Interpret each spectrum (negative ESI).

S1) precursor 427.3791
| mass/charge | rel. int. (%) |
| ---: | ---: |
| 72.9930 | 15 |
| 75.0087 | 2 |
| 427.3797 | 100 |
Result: Ion C26H51O4-, likely [M-H]- of C26H52O4; structure open. Class: Fatty Acyls. (p = 0.98).
Structure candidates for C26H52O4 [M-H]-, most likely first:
  0.35 2,3-dihydroxyhexacosanoic acid, CCCCCCCCCCCCCCCCCCCCCCCC(O)C(O)C(=O)O
  0.09 2-(2-hydroxytetracosoxy)acetic acid, CCCCCCCCCCCCCCCCCCCCCCC(O)COCC(=O)O
  0.04 2,2-didodecoxyethene-1,1-diol, CCCCCCCCCCCCOC(OCCCCCCCCCCCC)=C(O)O
  0.04 2-(1-octoxyhexadecoxy)acetic acid, CCCCCCCCCCCCCCCC(OCCCCCCCC)OCC(=O)O
  0.48 other

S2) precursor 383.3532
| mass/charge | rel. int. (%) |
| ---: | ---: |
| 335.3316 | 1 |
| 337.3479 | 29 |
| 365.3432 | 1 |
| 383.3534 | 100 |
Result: Composition C24H47O3-; not identified further. (p = 1.00).

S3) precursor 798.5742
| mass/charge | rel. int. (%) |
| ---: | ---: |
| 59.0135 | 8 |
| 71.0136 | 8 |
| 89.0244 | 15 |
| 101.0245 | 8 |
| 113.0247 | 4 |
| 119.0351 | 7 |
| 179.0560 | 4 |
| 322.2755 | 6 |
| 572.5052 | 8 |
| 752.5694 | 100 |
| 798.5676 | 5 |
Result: Composition C44H80NO11-; not identified further. (p = 1.00).

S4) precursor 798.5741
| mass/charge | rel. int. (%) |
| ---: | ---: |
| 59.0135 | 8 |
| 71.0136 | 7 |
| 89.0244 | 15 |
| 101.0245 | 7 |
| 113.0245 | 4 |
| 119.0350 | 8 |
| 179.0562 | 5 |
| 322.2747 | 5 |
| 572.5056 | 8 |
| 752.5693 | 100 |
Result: Composition C44H80NO11-; not identified further. (p = 1.00).

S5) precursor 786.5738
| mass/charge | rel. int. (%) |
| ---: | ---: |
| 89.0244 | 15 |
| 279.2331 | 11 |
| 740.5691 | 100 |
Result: Composition C43H80NO11-; not identified further. Class: Sphingolipids. (p = 0.93).

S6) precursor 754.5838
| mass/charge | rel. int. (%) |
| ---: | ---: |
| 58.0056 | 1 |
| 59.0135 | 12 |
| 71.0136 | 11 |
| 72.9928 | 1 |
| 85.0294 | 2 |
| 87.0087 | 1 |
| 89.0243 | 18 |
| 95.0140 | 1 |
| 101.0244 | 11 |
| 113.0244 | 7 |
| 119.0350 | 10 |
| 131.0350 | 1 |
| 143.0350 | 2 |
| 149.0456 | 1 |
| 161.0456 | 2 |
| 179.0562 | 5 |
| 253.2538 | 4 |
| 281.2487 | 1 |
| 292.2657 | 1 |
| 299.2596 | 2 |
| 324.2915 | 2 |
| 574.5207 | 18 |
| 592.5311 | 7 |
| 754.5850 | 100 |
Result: Composition C43H80NO9-; not identified further. (p = 1.00).

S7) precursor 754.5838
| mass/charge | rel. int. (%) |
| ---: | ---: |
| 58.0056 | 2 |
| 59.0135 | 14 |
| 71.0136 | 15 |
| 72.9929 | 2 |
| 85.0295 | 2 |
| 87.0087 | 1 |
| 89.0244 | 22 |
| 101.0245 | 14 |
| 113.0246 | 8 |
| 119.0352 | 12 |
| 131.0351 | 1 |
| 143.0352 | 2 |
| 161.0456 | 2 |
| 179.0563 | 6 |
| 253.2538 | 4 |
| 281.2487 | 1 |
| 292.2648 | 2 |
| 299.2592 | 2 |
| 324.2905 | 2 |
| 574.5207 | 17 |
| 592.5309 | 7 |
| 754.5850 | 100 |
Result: Composition C43H80NO9-; not identified further. Class: Sphingolipids. (p = 1.00).

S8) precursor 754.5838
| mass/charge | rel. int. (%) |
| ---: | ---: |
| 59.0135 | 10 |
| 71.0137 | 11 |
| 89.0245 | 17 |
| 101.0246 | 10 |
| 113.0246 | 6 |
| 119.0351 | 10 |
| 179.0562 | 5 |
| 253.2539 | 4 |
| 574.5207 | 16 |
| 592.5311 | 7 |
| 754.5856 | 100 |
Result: Composition C43H80NO9-; not identified further. Class: Sphingolipids. (p = 1.00).

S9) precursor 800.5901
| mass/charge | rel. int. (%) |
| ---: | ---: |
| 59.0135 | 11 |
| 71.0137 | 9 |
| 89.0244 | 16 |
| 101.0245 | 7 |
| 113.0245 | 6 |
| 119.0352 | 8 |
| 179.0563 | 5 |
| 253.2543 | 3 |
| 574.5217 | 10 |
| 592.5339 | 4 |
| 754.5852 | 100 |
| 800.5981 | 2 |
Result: Composition C44H82NO11-; not identified further. Class: Sphingolipids. (p = 0.98).

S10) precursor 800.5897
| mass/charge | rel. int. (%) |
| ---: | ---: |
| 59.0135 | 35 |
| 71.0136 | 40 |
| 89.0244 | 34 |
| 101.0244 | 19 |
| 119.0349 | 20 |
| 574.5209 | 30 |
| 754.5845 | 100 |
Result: Composition C44H82NO11-; not identified further. Class: Sphingolipids. (p = 0.98).

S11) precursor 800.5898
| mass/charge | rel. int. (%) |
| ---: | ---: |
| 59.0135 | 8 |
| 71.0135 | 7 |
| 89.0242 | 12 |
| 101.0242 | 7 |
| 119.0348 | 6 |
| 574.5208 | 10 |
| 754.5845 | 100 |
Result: Composition C44H82NO11-; not identified further. Class: Sphingolipids. (p = 0.98).

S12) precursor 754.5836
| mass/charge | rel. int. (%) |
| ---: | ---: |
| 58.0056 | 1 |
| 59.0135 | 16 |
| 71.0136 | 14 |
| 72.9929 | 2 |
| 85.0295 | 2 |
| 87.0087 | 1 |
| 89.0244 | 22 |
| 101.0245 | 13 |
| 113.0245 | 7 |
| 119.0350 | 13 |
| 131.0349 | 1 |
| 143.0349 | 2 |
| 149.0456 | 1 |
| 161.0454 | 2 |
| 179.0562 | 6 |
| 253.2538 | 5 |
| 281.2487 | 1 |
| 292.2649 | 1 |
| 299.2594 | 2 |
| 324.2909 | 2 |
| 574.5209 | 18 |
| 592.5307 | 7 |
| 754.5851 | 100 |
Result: Composition C43H80NO9-; not identified further. Class: Sphingolipids. (p = 1.00).

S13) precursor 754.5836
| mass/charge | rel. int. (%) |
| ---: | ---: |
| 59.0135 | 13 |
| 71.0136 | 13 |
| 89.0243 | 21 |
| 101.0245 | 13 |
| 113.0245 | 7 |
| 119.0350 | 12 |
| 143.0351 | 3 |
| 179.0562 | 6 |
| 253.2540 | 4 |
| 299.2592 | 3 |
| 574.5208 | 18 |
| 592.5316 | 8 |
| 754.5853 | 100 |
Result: Composition C43H80NO9-; not identified further. Class: Sphingolipids. (p = 1.00).

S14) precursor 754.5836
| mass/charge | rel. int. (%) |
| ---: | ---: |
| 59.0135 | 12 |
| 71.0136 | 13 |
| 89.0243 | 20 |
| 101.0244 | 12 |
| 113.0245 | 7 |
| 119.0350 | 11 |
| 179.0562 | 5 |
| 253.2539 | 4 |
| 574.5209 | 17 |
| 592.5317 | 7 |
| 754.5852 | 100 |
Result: Composition C43H80NO9-; not identified further. Class: Sphingolipids. (p = 1.00).

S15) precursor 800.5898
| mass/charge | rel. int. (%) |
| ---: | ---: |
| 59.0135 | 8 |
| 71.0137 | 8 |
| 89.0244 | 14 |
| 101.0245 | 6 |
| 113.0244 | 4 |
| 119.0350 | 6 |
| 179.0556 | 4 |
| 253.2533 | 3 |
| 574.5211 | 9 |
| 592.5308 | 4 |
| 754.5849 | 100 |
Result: Composition C44H82NO11-; not identified further. Class: Sphingolipids. (p = 0.98).

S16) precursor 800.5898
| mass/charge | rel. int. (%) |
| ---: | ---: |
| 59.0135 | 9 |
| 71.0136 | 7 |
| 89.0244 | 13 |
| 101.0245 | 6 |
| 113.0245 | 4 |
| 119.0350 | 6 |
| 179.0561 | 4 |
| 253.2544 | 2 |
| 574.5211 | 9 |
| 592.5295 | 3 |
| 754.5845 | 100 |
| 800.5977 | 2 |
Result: Composition C44H82NO11-; not identified further. Class: Sphingolipids. (p = 0.98).

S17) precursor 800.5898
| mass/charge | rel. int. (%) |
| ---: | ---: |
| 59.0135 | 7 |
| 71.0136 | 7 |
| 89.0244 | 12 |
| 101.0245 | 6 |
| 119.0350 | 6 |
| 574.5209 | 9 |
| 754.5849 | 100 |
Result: Composition C44H82NO11-; not identified further. Class: Sphingolipids. (p = 0.98).

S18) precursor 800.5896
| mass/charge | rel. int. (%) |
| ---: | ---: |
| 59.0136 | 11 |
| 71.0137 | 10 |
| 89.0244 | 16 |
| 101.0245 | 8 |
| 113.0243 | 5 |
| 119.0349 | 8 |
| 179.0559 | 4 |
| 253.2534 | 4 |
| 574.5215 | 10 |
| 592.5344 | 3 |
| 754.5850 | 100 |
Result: Composition C44H82NO11-; not identified further. Class: Sphingolipids. (p = 0.98).

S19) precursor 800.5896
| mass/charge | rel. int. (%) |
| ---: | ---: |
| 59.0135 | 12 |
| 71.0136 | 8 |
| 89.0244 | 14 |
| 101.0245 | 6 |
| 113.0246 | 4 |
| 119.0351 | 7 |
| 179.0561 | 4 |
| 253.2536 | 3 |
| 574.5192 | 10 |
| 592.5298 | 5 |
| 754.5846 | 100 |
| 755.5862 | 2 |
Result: Composition C44H82NO11-; not identified further. (p = 0.98).

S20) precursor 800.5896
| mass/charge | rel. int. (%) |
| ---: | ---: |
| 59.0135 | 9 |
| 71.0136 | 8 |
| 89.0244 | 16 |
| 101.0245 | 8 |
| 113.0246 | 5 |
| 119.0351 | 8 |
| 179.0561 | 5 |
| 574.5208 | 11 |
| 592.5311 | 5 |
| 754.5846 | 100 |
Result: Composition C44H82NO11-; not identified further. (p = 0.98).

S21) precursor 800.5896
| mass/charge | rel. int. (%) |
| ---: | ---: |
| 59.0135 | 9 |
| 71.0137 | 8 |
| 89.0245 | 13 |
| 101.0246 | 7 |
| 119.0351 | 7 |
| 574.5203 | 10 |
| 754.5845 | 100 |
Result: Composition C44H82NO11-; not identified further. Class: Sphingolipids. (p = 0.98).

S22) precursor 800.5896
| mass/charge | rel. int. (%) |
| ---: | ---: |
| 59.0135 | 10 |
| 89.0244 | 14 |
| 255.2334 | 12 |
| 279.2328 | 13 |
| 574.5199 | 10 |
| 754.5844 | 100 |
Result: Composition C44H82NO11-; not identified further. Class: Sphingolipids. (p = 0.98).
